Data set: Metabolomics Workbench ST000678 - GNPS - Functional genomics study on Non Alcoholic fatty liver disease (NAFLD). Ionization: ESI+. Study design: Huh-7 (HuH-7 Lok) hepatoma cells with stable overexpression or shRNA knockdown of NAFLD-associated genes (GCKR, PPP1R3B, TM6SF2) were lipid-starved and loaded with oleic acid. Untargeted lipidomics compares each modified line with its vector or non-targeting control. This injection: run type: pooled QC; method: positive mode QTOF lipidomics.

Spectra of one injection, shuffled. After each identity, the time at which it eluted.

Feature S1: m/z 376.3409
376.3400;26 precursor,
359.3134;74 C21H43O4+ (NH3 lost),
359.2089;4,
341.3055;100 C21H41O3+ (H2O + NH3 lost),
341.2828;3,
327.3058;2,
327.2854;2,
267.2831;6,
267.2633;10,
151.1485;2,
123.1202;2,
95.0834;4,
81.0744;3,
71.0893;2,
57.0743;2
Annotation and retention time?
C21H46NO4+; most likely C21H42O4 as [M+NH4]+. No structure assigned. Class: Glycerolipids. Eluted at 3.7 min.

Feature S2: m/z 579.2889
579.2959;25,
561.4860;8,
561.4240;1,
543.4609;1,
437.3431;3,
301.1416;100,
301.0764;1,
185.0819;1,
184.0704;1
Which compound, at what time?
Ion formula C32H44NaO8+; adduct and structure open. Eluted at 3.4 min.

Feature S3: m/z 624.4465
624.4450;80 precursor,
607.4174;13 C35H59O8+ (NH3 lost),
431.3893;100 C29H51O2+,
429.3671;1,
165.0902;34 C10H13O2+,
141.0183;1
Annotation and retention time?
C35H62NO8+; most likely C35H58O8 as [M+NH4]+. No structure assigned. Class: Prenol lipids. Eluted at 3.3 min.
Ranked candidates for C35H58O8 [M+NH4]+: Cc1c(C)c2c(c(C)c1OC1OC(C(=O)O)C(O)C(O)C1O)CCC(C)(CCCC(C)CCCC(C)CCCC(C)C)O2 (in silico): 0.23; not listed: 0.77

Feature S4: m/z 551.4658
533.4810;18,
533.4550;100 C34H61O4+ (H2O lost),
515.4476;43 C34H59O3+ (2 H2O lost),
497.4503;9,
497.4214;40 C30H57O5+ (C4H6 lost),
491.3479;4,
393.2996;28 C24H41O4+,
281.2365;10,
265.2232;6
Identity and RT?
Ion formula probably C34H63O5+. Eluted at 3.4 min.
Ranked candidates for C34H62O5 [M+H]+: CCC(C)CC(C)CC(C)C(=O)C=C(O)C(C)CC(C)CC=CC(C)C(O)C(C)C(O)CC1CCC(C)(C)O1: 0.10; CCCCCCCCCCCC(O)C1CCC(C(O)CCCCCCCCCCCCC2=CC(C)OC2=O)O1 (in silico): 0.03; not listed: 0.87

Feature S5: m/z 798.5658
798.5620;100 precursor,
796.0483;1,
780.5536;40 C44H79NO8P+ (H2O lost),
739.4704;1,
724.3572;1,
580.3369;1,
391.2828;7 C24H39O4+,
362.1614;1,
184.0724;12 C5H15NO4P+,
149.0206;1
Annotation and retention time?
C44H81NO9P+; most likely C44H80NO9P as [M+H]+. No structure assigned. Class: Glycerophospholipids. Eluted at 4.9 min.

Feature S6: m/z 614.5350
614.5320;42 precursor,
597.5063;35 C36H69O6+ (NH3 lost),
597.4512;4,
579.4981;31 C36H67O5+ (H2O + NH3 lost),
561.4911;12 C36H65O4+ (2 H2O + NH3 lost),
561.4455;3,
407.3876;3,
317.2680;79 C18H37O4+,
299.2589;28 C18H35O3+,
281.2482;100 C18H33O2+,
263.2372;25 C18H31O+,
253.2514;3,
245.2259;15 C18H29+,
193.1577;3,
185.1150;3,
179.1440;4,
175.1471;3,
161.1374;3
Annotation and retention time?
C36H72NO6+; most likely C36H68O6 as [M+NH4]+. No structure assigned. Eluted at 3.0 min.

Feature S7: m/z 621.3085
621.3109;100 precursor,
619.3363;1,
565.2473;19 C29H43O7P2+ (C4H8 lost),
509.1850;26 C25H35O7P2+,
453.1229;7 C21H27O7P2+,
433.1536;1 C19H31O7P2+,
397.0603;1 C17H19O7P2+,
335.1779;5,
297.1255;1,
279.1141;4 C15H20O3P+,
271.2055;3 C19H27O+,
243.1755;1,
241.1963;1,
241.0623;1,
223.0514;4 C11H12O3P+,
215.1431;1 C15H19O+
Which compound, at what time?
C33H51O7P2+; most likely C33H50O7P2 as [M+H]+. No structure assigned. Class: Benzene and substituted derivatives. Eluted at 4.8 min.
Ranked candidates for C33H50O7P2 [M+H]+: CC(C)(C)c1ccc(OP2OCC3(CO2)COP(=O)(Oc2ccc(C(C)(C)C)cc2C(C)(C)C)OC3)c(C(C)(C)C)c1: 0.30; CC(C)(C)c1ccc(OP2(=O)OCC3(CO2)COP(=O)(c2ccc(C(C)(C)C)cc2C(C)(C)C)OC3)c(C(C)(C)C)c1 (in silico): 0.04; not listed: 0.66

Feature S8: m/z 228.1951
228.1957;100 precursor,
211.1703;25 C13H23O2+ (NH3 lost),
193.1584;26 C13H21O+ (H2O + NH3 lost),
175.1481;32 C13H19+ (2 H2O + NH3 lost),
155.1115;5,
151.1448;5,
147.1126;5,
133.0999;6,
123.1143;3,
119.0882;11,
111.0813;6 C7H11O+,
109.1011;11 C8H13+,
97.1029;6,
95.0866;21 C7H11+,
83.0840;6,
81.0731;12,
67.0565;8,
55.0563;10
Identity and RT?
Ion formula C13H26NO2+; adduct and structure open. Class: Fatty Acyls. Eluted at 3.0 min.

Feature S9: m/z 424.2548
424.2551;30 precursor,
407.3349;2,
407.2277;100 C20H39O4S2+ (NH3 lost),
295.1017;35 C12H23O4S2+,
182.9774;76 C4H7O4S2+,
164.9672;47 C4H5O3S2+,
136.9718;53 C3H5O2S2+,
108.9790;4,
106.9629;1,
78.9658;2,
71.0874;3,
57.0733;1
Which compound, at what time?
C20H42NO4S2+; most likely C20H38O4S2 as [M+NH4]+. No structure assigned. Eluted at 4.0 min.
Ranked candidates for C20H38O4S2 [M+NH4]+: CCCCC(CC)COC(=O)CSSCC(=O)OCC(CC)CCCC: 0.29; CC(C)CCCCCOC(=O)CSSCC(=O)OCCCCCC(C)C: 0.14; octyl 2-[(2-octoxy-2-oxoethyl)disulfanyl]acetate, CCCCCCCCOC(=O)CSSCC(=O)OCCCCCCCC: 0.07; CCCCC(C)CCOC(=O)CSSCC(=O)OCCC(C)CCCC: 0.04; CC(C)CCC(C)COC(=O)CSSCC(=O)OCC(C)CCC(C)C: 0.03; not listed: 0.43

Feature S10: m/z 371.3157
371.3148;100 precursor,
354.3458;8,
353.3160;1,
259.1888;26 C14H27O4+,
241.1777;21,
147.0656;20 C6H11O4+,
129.0540;73 C6H9O3+,
111.0449;24 C6H7O2+,
101.0592;16 C5H9O2+,
95.0879;1,
88.1122;1,
83.0509;4,
71.0922;2,
71.0855;2,
59.0618;4,
57.0726;5,
55.0570;2
Identity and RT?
Ion formula C22H43O4+; adduct and structure open. Class: Fatty Acyls. Eluted at 3.4 min.

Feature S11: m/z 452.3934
452.3943;100 precursor,
435.3680;40 C24H51O6+ (NH3 lost),
433.9938;1,
239.1483;91 C10H23O6+,
195.1217;2,
177.1124;5,
151.0970;2,
133.0854;16,
89.0608;10
What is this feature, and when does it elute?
C24H54NO6+; most likely C24H50O6 as [M+NH4]+. No structure assigned. Class: Organooxygen compounds. Eluted at 2.5 min.
Ranked candidates for C24H50O6 [M+NH4]+: CCCCCCCCCCCCCCOCCOCCOCCOCCOCCO: 0.43; CCCCCCCCCCCCC(C)OCCOCCOCCOCCOCCO (in silico): 0.05; not listed: 0.52

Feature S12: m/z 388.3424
388.3415;16 precursor,
371.3156;100 C22H43O4+ (NH3 lost),
259.1895;20 C14H27O4+,
241.1796;17,
147.0638;15,
129.0546;48 C6H9O3+,
113.1342;1,
111.0449;13 C6H7O2+,
101.0604;7 C5H9O2+,
83.0492;2,
71.0861;2,
57.0722;2
Identity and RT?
Ion formula C22H46NO4+; adduct and structure open. Class: Fatty Acyls. Eluted at 3.4 min.

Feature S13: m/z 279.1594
279.1588;10 precursor,
205.0861;13 C12H13O3+ (C4H10O lost),
149.0233;100 C8H5O3+,
121.0282;4 C7H5O2+
Identity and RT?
C16H23O4+; most likely C16H22O4 as [M+H]+. No structure assigned. Class: Benzene and substituted derivatives. Eluted at 2.9 min.
Ranked candidates for C16H22O4 [M+H]+: Dibutyl phthalate, CCCCOC(=O)c1ccccc1C(=O)OCCCC: 0.38; Diisobutyl phthalate, CC(C)COC(=O)c1ccccc1C(=O)OCC(C)C: 0.07; Octyl hydrogen phthalate, CCCCCCCCOC(=O)c1ccccc1C(=O)O: 0.05; Butyl isobutyl phthalate, CCCCOC(=O)c1ccccc1C(=O)OCC(C)C: 0.04; 1-O-ethyl 2-O-(2-ethylbutyl) benzene-1,2-dicarboxylate, CCOC(=O)c1ccccc1C(=O)OCC(CC)CC (in silico): 0.03; not listed: 0.43

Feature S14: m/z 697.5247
697.5255;100 precursor,
695.2971;1,
638.4524;36 C34H66NNaO6P+ (C3H9N lost),
514.4591;20,
474.4649;1,
146.9812;1
Which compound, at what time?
[M+Na]+ of SM 32:1;O2, C37H75N2O6P. Eluted at 5.1 min.

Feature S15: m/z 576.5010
576.4969;100 precursor,
559.4730;98 C36H63O4+ (NH3 lost),
541.4628;12 C36H61O3+ (H2O + NH3 lost),
523.4616;2,
523.4402;3,
447.3504;3,
425.3391;1,
411.3197;3,
375.3235;2,
293.2487;2,
279.2316;52 C18H31O2+,
261.2206;2,
243.2149;2,
223.1711;2,
209.1537;2,
173.1324;2,
137.1314;2,
81.0702;1
Annotation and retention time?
C36H66NO4+; most likely C36H62O4 as [M+NH4]+. No structure assigned. Class: Fatty Acyls. Eluted at 4.2 min.

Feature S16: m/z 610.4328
610.4278;100 precursor,
593.4668;2,
593.4131;3,
593.3947;4,
593.3497;4,
575.4735;3,
575.3942;1,
557.3839;20 C34H53O6+ (2 H2O + NH3 lost),
539.3937;2,
513.3872;2,
482.3766;10 C32H50O3+•,
441.3727;6 C30H49O2+,
417.3727;64 C28H49O2+,
194.0700;1,
175.0744;2,
151.0747;21 C9H11O2+,
141.0168;1,
111.1175;1
Which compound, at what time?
C34H60NO8+; most likely C34H56O8 as [M+NH4]+. No structure assigned. Class: Prenol lipids. Eluted at 3.1 min.
Ranked candidates for C34H56O8 [M+NH4]+: Cc1c(OC2OC(C(=O)O)C(O)C(O)C2O)cc2c(c1C)OC(C)(CCCC(C)CCCC(C)CCCC(C)C)CC2 (in silico): 0.19; not listed: 0.81

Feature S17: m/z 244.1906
244.1915;100 precursor,
227.1647;73 C13H23O3+ (NH3 lost),
226.1801;23 C13H24NO2+ (H2O lost),
209.1588;7,
208.1625;12,
181.1572;35,
180.1739;7 C12H22N+ (CH2O2 + H2O lost),
163.1462;30,
121.1011;8 C9H13+,
111.0816;6,
109.0978;7,
107.0856;5 C8H11+,
97.1029;9,
95.0856;6 C7H11+,
83.0861;10 C6H11+,
81.0706;6 C6H9+,
69.0725;9,
55.0563;8
What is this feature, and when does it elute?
Ion formula C13H26NO3+; adduct and structure open. This ion alone may not settle the call. Eluted at 3.3 min.

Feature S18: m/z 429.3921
412.4033;2,
412.3776;3,
412.3535;2,
411.3846;100 C26H51O3+ (H2O lost),
394.3810;2,
394.3291;3,
393.4088;2,
393.3734;47 C26H49O2+ (2 H2O lost),
267.2705;4,
249.0611;1,
180.9998;2,
165.0912;5,
127.1127;10 C8H15O+,
109.1011;52 C8H13+,
95.0859;2,
81.0693;2,
67.0559;4,
59.0622;3
Annotation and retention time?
C26H53O4+; most likely C26H52O4 as [M+H]+. No structure assigned. Class: Fatty Acyls. Eluted at 4.6 min.

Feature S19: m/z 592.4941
592.4891;49 precursor,
575.4673;100 C36H63O5+ (NH3 lost),
557.4619;99,
539.4442;18 C36H59O3+ (2 H2O + NH3 lost),
521.4324;5 C36H57O2+ (H9NO3 lost),
475.3857;7,
475.3659;4,
433.3392;5,
425.3508;5,
413.3407;5,
403.3588;11 C27H47O2+,
389.3517;11,
387.3532;4,
385.3430;4,
377.0992;3,
293.2428;4,
291.2339;4,
279.2310;7 C18H31O2+
What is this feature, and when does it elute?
C36H66NO5+; most likely C36H62O5 as [M+NH4]+. No structure assigned. Eluted at 2.9 min.
